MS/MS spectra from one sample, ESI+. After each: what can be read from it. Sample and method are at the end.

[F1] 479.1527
479.152 (100, C21H28NaO11+ precursor), 435.162 (23, C20H28NaO9+ (loss of CO2)), 393.152 (7, C18H26NaO8+ (loss of C3H2O3)), 231.100 (4, C12H16NaO3+), 91.055 (3, C7H7+), 151.039 (3, C8H7O3+), 121.102 (2, C9H13+), 137.060 (2, C8H9O2+), 93.070 (2, C7H9+), 95.086 (2, C7H11+), 289.053 (2, C9H14NaO9+), 245.064 (2, C8H14NaO7+), 151.076 (2, C9H11O2+), 69.034 (1, C4H5O+), 100.113 (1), 107.086 (1, C8H11+), 149.096 (1, C10H13O+), 85.029 (1, C4H5O2+), 69.071 (1, C5H9+), 79.055 (1, C6H7+), 177.164 (1, C13H21+), 81.071 (1, C6H9+)
Likely formula C21H28O11 ([M+Na]+, ion C21H28NaO11+). (p = 0.97). CE 27.5.

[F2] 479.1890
479.189 (100, C22H32NaO10+ precursor), 435.199 (32, C21H32NaO8+ (loss of CO2)), 393.188 (16, C19H30NaO7+ (loss of C3H2O3)), 231.136 (3, C13H20NaO2+), 436.203 (2), 69.968 (1), 259.131 (1), 151.075 (1), 375.180 (1), 417.190 (1), 169.048 (1)
Likely formula C22H32O10 ([M+Na]+, ion C22H32NaO10+). (p = 0.94). CE 27.5.
Candidates for C22H32O10 [M+Na]+, with the chance of each: CC1=CC(=O)CC(C)(C)C1C=CC(C)OC1OC(COC(=O)CC(=O)O)C(O)C(O)C1O (in silico), p=0.16; none of these, p=0.84

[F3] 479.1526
479.152 (100, C21H28NaO11+ precursor), 435.162 (34, C20H28NaO9+ (loss of CO2)), 231.099 (16, C12H16NaO3+), 393.151 (9, C18H26NaO8+ (loss of C3H2O3)), 236.136 (5), 271.042 (4, C9H12NaO8+), 100.113 (4), 168.138 (4), 235.133 (3, C14H19O3+), 93.070 (3, C7H9+), 81.071 (3, C6H9+), 121.065 (2, C8H9O+), 151.076 (2, C9H11O2+), 83.086 (2, C6H11+), 85.029 (2, C4H5O2+), 105.070 (2, C8H9+), 69.034 (2, C4H5O+), 137.060 (2, C8H9O2+), 97.029 (2, C5H5O2+), 295.201 (2), 79.055 (2, C6H7+), 217.122 (2, C14H17O2+)
Likely formula C21H28O11 ([M+Na]+, ion C21H28NaO11+). (p = 0.97). CE 27.5.

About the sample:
Organism listed for the study: Ardisia japonica
Acquired on: Q Exactive
Data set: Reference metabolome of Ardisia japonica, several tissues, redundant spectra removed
